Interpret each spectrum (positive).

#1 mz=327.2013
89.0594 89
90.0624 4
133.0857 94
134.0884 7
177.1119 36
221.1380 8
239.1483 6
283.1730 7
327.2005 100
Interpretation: Ion formula C14H31O8+; adduct and structure open. Class: Organooxygen compounds. Estimated probability 1.00. It comes off at 2.3 min.
Peak formulas, by exact mass: 327.2005 C14H31O8+ (precursor); 283.1730 C12H27O7+ loss of C2H4O; 239.1483 C10H23O6+ loss of C4H8O2; 221.1380 C10H21O5+; 177.1119 C8H17O4+; 133.0857 C6H13O3+; 89.0594 C4H9O2+

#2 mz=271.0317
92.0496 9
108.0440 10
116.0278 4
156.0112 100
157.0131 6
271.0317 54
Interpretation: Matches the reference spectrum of sulfamethizole. Formula C9H10N4O2S2, ion [M+H]+, structure Cc1nnc(NS(=O)(=O)c2ccc(N)cc2)s1. Belongs to Benzenoids > Benzene and substituted derivatives. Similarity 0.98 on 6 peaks. It comes off at 2.5 min.
Peak formulas, by exact mass: 271.0317 C9H11N4O2S2+ (precursor); 156.0112 C6H6NO2S+ (piece *S(=O)(=O)c1ccc(N)cc1); 116.0278 C3H6N3S+; 108.0440 C6H6NO+; 92.0496 C6H6N+ (piece *c1ccc(N)cc1)

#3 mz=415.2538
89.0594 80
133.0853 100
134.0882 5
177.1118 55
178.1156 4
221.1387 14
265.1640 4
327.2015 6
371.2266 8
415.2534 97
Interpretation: C18H38O10, seen as [M+H]+. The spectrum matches Nonaethylene glycol, OCCOCCOCCOCCOCCOCCOCCOCCOCCO (MSI level 2). Isomers are not excluded. Compound class: Organooxygen compounds. It comes off at 2.6 min.
Peak formulas, by exact mass: 415.2534 C18H39O10+ (precursor); 371.2266 C16H35O9+ loss of C2H4O; 327.2015 C14H31O8+ (piece *OCCOCCOCCOCCOCCOCCOCCO); 265.1640 C12H25O6+ (piece *CCOCCOCCOCCOCCOCCO); 221.1387 C10H21O5+ (piece *CCOCCOCCOCCOCCO); 177.1118 C8H17O4+ (piece *CCOCCOCCOCCO); 133.0853 C6H13O3+ (piece *CCOCCOCCO); 89.0594 C4H9O2+ (piece *CCOCCO)

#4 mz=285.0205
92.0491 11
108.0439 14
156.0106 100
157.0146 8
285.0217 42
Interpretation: Sulfachloropyridazine, Nc1ccc(S(=O)(=O)Nc2ccc(Cl)nn2)cc1; C10H9ClN4O2S, [M+H]+. No standard was run. Class: Benzene and substituted derivatives. Estimated probability 0.91. It comes off at 2.8 min.
Candidates for C10H9ClN4O2S [M+H]+, with the chance of each: Sulfachloropyridazine, Nc1ccc(S(=O)(=O)Nc2ccc(Cl)nn2)cc1 (0.91); Sulfaclozine, Nc1ccc(S(=O)(=O)Nc2cncc(Cl)n2)cc1 (0.04); something else (0.05)
Peak formulas, by exact mass: 285.0217 C10H10ClN4O2S+ (precursor); 156.0106 C6H6NO2S+ (piece *S(=O)(=O)c1ccc(N)cc1); 108.0439 C6H6NO+; 92.0491 C6H6N+ (piece *c1ccc(N)cc1)

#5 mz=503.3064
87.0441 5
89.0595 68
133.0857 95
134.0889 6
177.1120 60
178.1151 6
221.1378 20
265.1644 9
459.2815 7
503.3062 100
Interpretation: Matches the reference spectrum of undecaethylene glycol. Formula C22H46O12, ion [M+H]+, structure C(CO)OCCOCCOCCOCCOCCOCCOCCOCCOCCOCCO. Compound class: Organic oxygen compounds > Organooxygen compounds. It comes off at 2.8 min.
Peak formulas, by exact mass: 503.3062 C22H47O12+ (precursor); 459.2815 C20H43O11+ loss of C2H4O; 265.1644 C12H25O6+ (piece *CCOCCOCCOCCOCCOCCO); 221.1378 C10H21O5+ (piece *CCOCCOCCOCCOCCO); 177.1120 C8H17O4+ (piece *CCOCCOCCOCCO); 133.0857 C6H13O3+ (piece *CCOCCOCCO); 89.0595 C4H9O2+ (piece *CCOCCO); 87.0441 C4H7O2+

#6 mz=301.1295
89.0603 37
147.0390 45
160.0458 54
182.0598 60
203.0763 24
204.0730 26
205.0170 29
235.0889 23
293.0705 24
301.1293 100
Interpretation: Unassigned. It comes off at 2.9 min.

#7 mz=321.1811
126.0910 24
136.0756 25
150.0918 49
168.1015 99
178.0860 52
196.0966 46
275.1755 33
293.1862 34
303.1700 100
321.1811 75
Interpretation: Likely formula C17H24N2O4 ([M+H]+, ion C17H25N2O4+). Estimated probability 0.91. It comes off at 3.5 min.
Peak formulas, by exact mass: 321.1811 C17H25N2O4+ (precursor); 303.1700 C17H23N2O3+ loss of H2O; 293.1862 C16H25N2O3+ loss of CO; 275.1755 C16H23N2O2+ loss of CH2O2; 196.0966 C10H14NO3+; 178.0860 C10H12NO2+; 168.1015 C9H14NO2+; 150.0918 C9H12NO+; 136.0756 C8H10NO+; 126.0910 C7H12NO+

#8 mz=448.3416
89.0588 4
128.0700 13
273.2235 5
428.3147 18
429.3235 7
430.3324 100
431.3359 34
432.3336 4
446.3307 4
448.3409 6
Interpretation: Ion formula C27H46NO4+; adduct and structure open. Class: Steroids and steroid derivatives. Estimated probability 1.00. It comes off at 3.9 min.
Peak formulas, by exact mass: 448.3409 C27H46NO4+ (precursor); 430.3324 C27H44NO3+ loss of H2O; 128.0700 C6H10NO2+

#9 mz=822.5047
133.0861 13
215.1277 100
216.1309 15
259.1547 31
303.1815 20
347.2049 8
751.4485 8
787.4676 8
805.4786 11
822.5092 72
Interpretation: Ion formula C37H76NO18+; adduct and structure open. Estimated probability 0.92. It comes off at 4.0 min.
Peak formulas, by exact mass: 822.5092 C37H76NO18+ (precursor); 805.4786 C37H73O18+ loss of NH3; 787.4676 C37H71O17+ loss of H2O + NH3; 751.4485 C37H67O15+ loss of H9NO3; 347.2049 C17H31O7+; 259.1547 C13H23O5+; 215.1277 C11H19O4+; 133.0861 C6H13O3+

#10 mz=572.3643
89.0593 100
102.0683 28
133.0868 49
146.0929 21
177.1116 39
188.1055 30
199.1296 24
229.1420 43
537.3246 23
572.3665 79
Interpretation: Ion formula C26H54NO12+; adduct and structure open. Estimated probability 0.97. It comes off at 4.1 min.
Peak formulas, by exact mass: 572.3665 C26H54NO12+ (precursor); 537.3246 C26H49O11+ loss of H2O + NH3; 229.1420 C12H21O4+; 188.1055 C12H14NO+; 177.1116 C8H17O4+; 89.0593 C4H9O2+

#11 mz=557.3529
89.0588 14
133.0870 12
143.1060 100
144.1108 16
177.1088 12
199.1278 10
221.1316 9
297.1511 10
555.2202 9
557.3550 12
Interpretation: Ion formula C26H53O12+; adduct and structure open. Estimated probability 0.93. It comes off at 4.3 min.
Peak formulas, by exact mass: 557.3550 C26H53O12+ (precursor); 221.1316 C17H17+; 143.1060 C8H15O2+; 89.0588 C4H9O2+

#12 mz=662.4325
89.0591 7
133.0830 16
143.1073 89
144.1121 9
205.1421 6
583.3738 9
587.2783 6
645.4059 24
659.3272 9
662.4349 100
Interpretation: Ion formula C30H64NO14+; adduct and structure open. Estimated probability 0.93. It comes off at 4.4 min.
Peak formulas, by exact mass: 662.4349 C30H64NO14+ (precursor); 645.4059 C30H61O14+ loss of NH3; 205.1421 C10H21O4+; 143.1073 C8H15O2+; 89.0591 C4H9O2+

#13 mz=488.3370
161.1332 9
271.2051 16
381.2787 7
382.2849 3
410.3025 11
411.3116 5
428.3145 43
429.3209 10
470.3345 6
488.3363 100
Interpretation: Likely formula C29H45NO5 ([M+H]+, ion C29H46NO5+). Class: Steroids and steroid derivatives. Estimated probability 0.91. It comes off at 4.5 min.
Peak formulas, by exact mass: 488.3363 C29H46NO5+ (precursor); 429.3209 C27H43NO3+•; 428.3145 C27H42NO3+ loss of C2H4O2; 411.3116 C24H43O5+ loss of C5H3N; 410.3025 C27H40NO2+ loss of C2H6O3; 381.2787 C26H37O2+; 271.2051 C19H27O+; 161.1332 C12H17+

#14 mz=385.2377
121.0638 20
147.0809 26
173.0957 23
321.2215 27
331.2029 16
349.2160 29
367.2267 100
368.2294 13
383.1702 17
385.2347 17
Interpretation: Likely formula C24H32O4 ([M+H]+, ion C24H33O4+). Estimated probability 0.93. It comes off at 4.6 min.
Candidates for C24H32O4 [M+H]+, with the chance of each: CC(CCC(=O)O)C1CCC2C3CCC4=CC(=O)C=CC4(C)C3CC(=O)C12C (0.29); CC12C=CC(=O)C=C1CCC1C2CCC2(C)C1C1CCC1C2(O)CCC(=O)O (0.07); something else (0.64)
Peak formulas, by exact mass: 385.2347 C24H33O4+ (precursor); 367.2267 C24H31O3+ loss of H2O; 349.2160 C24H29O2+ loss of 2 H2O; 331.2029 C24H27O+ loss of 3 H2O; 321.2215 C23H29O+ loss of CH2O2 + H2O; 173.0957 C12H13O+; 147.0809 C10H11O+; 121.0638 C8H9O+

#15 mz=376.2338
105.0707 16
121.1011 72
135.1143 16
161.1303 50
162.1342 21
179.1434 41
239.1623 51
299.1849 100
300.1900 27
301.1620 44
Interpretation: Likely formula C18H30O7 ([M+NH4]+, ion C18H34NO7+). Estimated probability 0.94. It comes off at 4.6 min.
Peak formulas, by exact mass: 301.1620 C15H25O6+ loss of C3H9NO; 299.1849 C16H27O5+ loss of C2H7NO2; 239.1623 C14H23O3+; 179.1434 C12H19O+; 121.1011 C9H13+

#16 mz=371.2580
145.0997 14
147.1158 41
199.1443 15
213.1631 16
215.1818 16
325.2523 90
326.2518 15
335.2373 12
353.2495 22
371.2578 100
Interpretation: Ion formula C24H35O3+; adduct and structure open. Class: Steroids and steroid derivatives. Possibly formed in the source. Estimated probability 1.00. It comes off at 5.1 min.
Peak formulas, by exact mass: 371.2578 C24H35O3+ (precursor); 335.2373 C24H31O+ loss of 2 H2O; 325.2523 C23H33O+ loss of CH2O2; 213.1631 C16H21+; 147.1158 C11H15+

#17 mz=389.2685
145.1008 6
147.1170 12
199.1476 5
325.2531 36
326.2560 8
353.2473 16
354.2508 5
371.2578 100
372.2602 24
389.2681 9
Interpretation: Ion formula C24H37O4+; adduct and structure open. Class: Steroids and steroid derivatives. Estimated probability 1.00. It comes off at 5.1 min.
Peak formulas, by exact mass: 389.2681 C24H37O4+ (precursor); 371.2578 C24H35O3+ loss of H2O; 353.2473 C24H33O2+ loss of 2 H2O; 325.2531 C23H33O+ loss of CH2O2 + H2O; 199.1476 C15H19+; 147.1170 C11H15+; 145.1008 C11H13+

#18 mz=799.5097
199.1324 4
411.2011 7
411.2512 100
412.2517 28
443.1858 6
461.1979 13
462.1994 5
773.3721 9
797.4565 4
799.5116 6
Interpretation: Ion formula C48H72NaO8+; adduct and structure open. Estimated probability 0.92. It comes off at 5.1 min.
Peak formulas, by exact mass: 799.5116 C48H72NaO8+ (precursor); 461.1979 C28H29O6+; 411.2011 C21H31O8+; 199.1324 C11H19O3+

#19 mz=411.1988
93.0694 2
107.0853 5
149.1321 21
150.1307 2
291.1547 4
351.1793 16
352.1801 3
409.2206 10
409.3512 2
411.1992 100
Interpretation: Likely formula C19H32O8 ([M+Na]+, ion C19H32NaO8+). Class: Carboxylic acids and derivatives. Estimated probability 0.97. It comes off at 5.2 min.
Peak formulas, by exact mass: 411.1992 C19H32NaO8+ (precursor); 291.1547 C15H24NaO4+; 149.1321 C11H17+; 107.0853 C8H11+; 93.0694 C7H9+

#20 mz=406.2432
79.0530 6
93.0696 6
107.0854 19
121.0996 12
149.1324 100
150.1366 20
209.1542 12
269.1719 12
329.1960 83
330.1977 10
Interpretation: Likely formula C19H32O8 ([M+NH4]+, ion C19H36NO8+). Class: Carboxylic acids and derivatives. Estimated probability 0.95. It comes off at 5.2 min.
Peak formulas, by exact mass: 329.1960 C17H29O6+ loss of C2H7NO2; 209.1542 C13H21O2+; 149.1324 C11H17+; 107.0854 C8H11+; 93.0696 C7H9+

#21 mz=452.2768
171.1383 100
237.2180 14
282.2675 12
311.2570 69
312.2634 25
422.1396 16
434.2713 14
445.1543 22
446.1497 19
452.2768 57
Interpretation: Lipid: LPE 16:1 (C21H42NO7P, [M+H]+). It comes off at 5.4 min.
Peak formulas, by exact mass: 452.2768 C21H43NO7P+ (precursor); 311.2570 C19H35O3+; 171.1383 C10H19O2+

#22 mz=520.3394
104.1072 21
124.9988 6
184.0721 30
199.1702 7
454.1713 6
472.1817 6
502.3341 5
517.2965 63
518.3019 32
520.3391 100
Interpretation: Level 3: LPC 18:2 | C26H50NO7P | [M+H]+. The chain is known only by its carbons and double bonds. It comes off at 5.7 min.
Peak formulas, by exact mass: 520.3391 C26H51NO7P+ (precursor); 184.0721 C5H15NO4P+; 124.9988 C2H6O4P+; 104.1072 C5H14NO+

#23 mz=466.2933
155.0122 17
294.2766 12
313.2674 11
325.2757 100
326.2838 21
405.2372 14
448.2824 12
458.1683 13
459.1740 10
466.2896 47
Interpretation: Level 3: LPE 17:1 | C22H44NO7P | [M+H]+. It comes off at 5.7 min.
Peak formulas, by exact mass: 466.2896 C22H45NO7P+ (precursor); 448.2824 C22H43NO6P+ loss of H2O; 405.2372 C20H38O6P+ loss of C2H7NO

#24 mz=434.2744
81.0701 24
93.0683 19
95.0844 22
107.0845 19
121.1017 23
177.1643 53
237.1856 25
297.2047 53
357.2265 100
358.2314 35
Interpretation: Likely formula C21H36O8 ([M+NH4]+, ion C21H40NO8+). Class: Carboxylic acids and derivatives. Estimated probability 0.95. It comes off at 5.7 min.
Candidates for C21H36O8 [M+NH4]+, with the chance of each: [7-acetyloxy-4,4-bis(3-acetyloxypropyl)heptyl] acetate, CC(=O)OCCCC(CCCOC(C)=O)(CCCOC(C)=O)CCCOC(C)=O (0.07); [(2S,3S,4R)-2,3,4-triacetyloxytridecyl] acetate, CCCCCCCCCC(OC(C)=O)C(OC(C)=O)C(COC(C)=O)OC(C)=O (0.05); something else (0.88)
Peak formulas, by exact mass: 357.2265 C19H33O6+ loss of C2H7NO2; 297.2047 C17H29O4+; 237.1856 C15H25O2+; 177.1643 C13H21+; 121.1017 C9H13+; 107.0845 C8H11+; 95.0844 C7H11+; 81.0701 C6H9+

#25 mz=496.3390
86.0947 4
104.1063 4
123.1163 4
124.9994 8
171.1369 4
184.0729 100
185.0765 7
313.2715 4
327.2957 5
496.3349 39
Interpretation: LPC 16:0, C24H50NO7P, [M+H]+; lysophosphatidylcholine by its class-specific fragments. The spectrum gives chain length, not branching or attachment site. It comes off at 5.7 min.
Peak formulas, by exact mass: 496.3349 C24H51NO7P+ (precursor); 313.2715 C19H37O3+; 184.0729 C5H15NO4P+; 171.1369 C10H19O2+; 124.9994 C2H6O4P+; 123.1163 C9H15+; 104.1063 C5H14NO+

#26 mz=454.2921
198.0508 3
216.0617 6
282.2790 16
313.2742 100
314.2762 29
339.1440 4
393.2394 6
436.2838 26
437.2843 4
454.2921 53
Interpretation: LPE 16:0, C21H44NO7P, [M+H]+; lysophosphatidylethanolamine by its class-specific fragments. It comes off at 5.8 min.
Peak formulas, by exact mass: 454.2921 C21H45NO7P+ (precursor); 436.2838 C21H43NO6P+ loss of H2O; 393.2394 C19H38O6P+ loss of C2H7NO; 313.2742 C19H37O3+; 282.2790 C18H36NO+; 216.0617 C5H15NO6P+

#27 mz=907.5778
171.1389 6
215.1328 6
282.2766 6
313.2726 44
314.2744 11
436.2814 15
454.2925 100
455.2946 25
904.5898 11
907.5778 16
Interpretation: Ion formula C42H89N2O14P2+; adduct and structure open. Class: Glycerophospholipids. Estimated probability 1.00. It comes off at 5.8 min.
Peak formulas, by exact mass: 907.5778 C42H89N2O14P2+ (precursor); 313.2726 C19H37O3+

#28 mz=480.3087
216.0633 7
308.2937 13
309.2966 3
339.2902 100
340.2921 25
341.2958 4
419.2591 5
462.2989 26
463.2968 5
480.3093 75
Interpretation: Level 3: LPE 18:1 | C23H46NO7P | [M+H]+. The chain is known only by its carbons and double bonds. It comes off at 5.9 min.
Peak formulas, by exact mass: 480.3093 C23H47NO7P+ (precursor); 462.2989 C23H45NO6P+ loss of H2O; 339.2902 C21H39O3+; 308.2937 C20H38NO+; 216.0633 C5H15NO6P+

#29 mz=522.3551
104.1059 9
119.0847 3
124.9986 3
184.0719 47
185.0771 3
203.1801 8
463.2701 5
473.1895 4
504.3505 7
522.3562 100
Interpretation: Fragments are those of a lysophosphatidylcholine. Mass fits LPC 18:1, C26H52NO7P, as [M+H]+. It comes off at 6.0 min.
Peak formulas, by exact mass: 522.3562 C26H53NO7P+ (precursor); 203.1801 C15H23+; 184.0719 C5H15NO4P+; 124.9986 C2H6O4P+; 119.0847 C9H11+; 104.1059 C5H14NO+

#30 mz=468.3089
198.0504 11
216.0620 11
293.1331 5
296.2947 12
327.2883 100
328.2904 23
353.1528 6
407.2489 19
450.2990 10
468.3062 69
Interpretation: Lipid: LPE 17:0 (C22H46NO7P, [M+H]+). Branching and the place of the chain on the backbone are not determined. It comes off at 6.1 min.
Peak formulas, by exact mass: 468.3062 C22H47NO7P+ (precursor); 450.2990 C22H45NO6P+ loss of H2O; 327.2883 C20H39O3+; 296.2947 C19H38NO+; 216.0620 C5H15NO6P+

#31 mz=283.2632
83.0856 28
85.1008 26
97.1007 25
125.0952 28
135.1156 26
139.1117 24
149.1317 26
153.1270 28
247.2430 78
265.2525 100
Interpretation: Ion formula C18H35O2+; adduct and structure open. Estimated probability 1.00. It comes off at 6.4 min.
Peak formulas, by exact mass: 265.2525 C18H33O+ loss of H2O; 247.2430 C18H31+ loss of 2 H2O; 153.1270 C10H17O+; 149.1317 C11H17+; 139.1117 C9H15O+; 135.1156 C10H15+; 125.0952 C8H13O+; 97.1007 C7H13+; 85.1008 C6H13+; 83.0856 C6H11+

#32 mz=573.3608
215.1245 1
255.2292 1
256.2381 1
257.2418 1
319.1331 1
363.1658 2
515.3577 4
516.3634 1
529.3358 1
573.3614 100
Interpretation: Likely formula C28H54O10 ([M+Na]+, ion C28H54NaO10+). Estimated probability 0.93. It comes off at 6.9 min.
Candidates for C28H54O10 [M+Na]+, with the chance of each: CCCCCCCCCCCCCC(=O)OCCOCCOCCOCCOCCOCCOCC(=O)O (in silico) (0.22); something else (0.78)
Peak formulas, by exact mass: 573.3614 C28H54NaO10+ (precursor); 363.1658 C16H27O9+; 215.1245 C9H20NaO4+

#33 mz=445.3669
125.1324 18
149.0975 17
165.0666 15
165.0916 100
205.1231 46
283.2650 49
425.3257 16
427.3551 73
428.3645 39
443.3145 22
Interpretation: Ion formula C29H49O3+; adduct and structure open. Class: Prenol lipids. Estimated probability 0.96. It comes off at 7.5 min.
Peak formulas, by exact mass: 428.3645 C29H48O2+•; 427.3551 C29H47O2+ loss of H2O; 205.1231 C13H17O2+; 165.0916 C10H13O2+; 125.1324 C9H17+

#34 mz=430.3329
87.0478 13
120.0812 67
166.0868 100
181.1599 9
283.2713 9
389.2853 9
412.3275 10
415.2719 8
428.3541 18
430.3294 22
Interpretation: Ion formula C27H44NO3+; adduct and structure open. Estimated probability 0.98. It comes off at 7.7 min.
Peak formulas, by exact mass: 430.3294 C27H44NO3+ (precursor); 166.0868 C9H12NO2+; 120.0812 C8H10N+

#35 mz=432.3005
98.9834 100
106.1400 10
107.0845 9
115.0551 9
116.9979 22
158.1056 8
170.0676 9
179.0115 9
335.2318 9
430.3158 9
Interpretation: Unknown. It comes off at 8.3 min.

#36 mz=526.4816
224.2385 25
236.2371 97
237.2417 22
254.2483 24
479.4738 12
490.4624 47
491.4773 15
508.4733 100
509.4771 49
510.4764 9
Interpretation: Ion formula C32H64NO4+; adduct and structure open. Estimated probability 1.00. It comes off at 9.0 min.
Peak formulas, by exact mass: 508.4733 C32H62NO3+ loss of H2O; 490.4624 C32H60NO2+ loss of 2 H2O; 254.2483 C16H32NO+; 236.2371 C16H30N+

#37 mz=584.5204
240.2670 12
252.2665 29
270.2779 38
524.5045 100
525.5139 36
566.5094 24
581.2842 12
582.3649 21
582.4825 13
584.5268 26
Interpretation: Likely formula C35H69NO5 ([M+H]+, ion C35H70NO5+). Estimated probability 0.91. It comes off at 9.8 min.
Peak formulas, by exact mass: 584.5268 C35H70NO5+ (precursor); 566.5094 C35H68NO4+ loss of H2O; 524.5045 C33H66NO3+ loss of C2H4O2; 270.2779 C17H36NO+; 252.2665 C17H34N+; 240.2670 C16H34N+

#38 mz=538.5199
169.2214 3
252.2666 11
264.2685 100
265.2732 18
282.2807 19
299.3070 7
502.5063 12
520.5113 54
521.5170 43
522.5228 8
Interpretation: Level 3: Cer 18:1;O2/16:0 | C34H67NO3 | [M+H]+. It comes off at 9.9 min.
Peak formulas, by exact mass: 264.2685 C18H34N+; 252.2666 C17H34N+

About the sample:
Organism or sample type: Homo sapiens
Acquired on: maXis
Study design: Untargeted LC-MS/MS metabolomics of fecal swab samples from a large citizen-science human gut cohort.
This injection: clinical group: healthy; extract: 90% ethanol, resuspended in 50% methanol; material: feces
Project: AmericanGut3K dataset
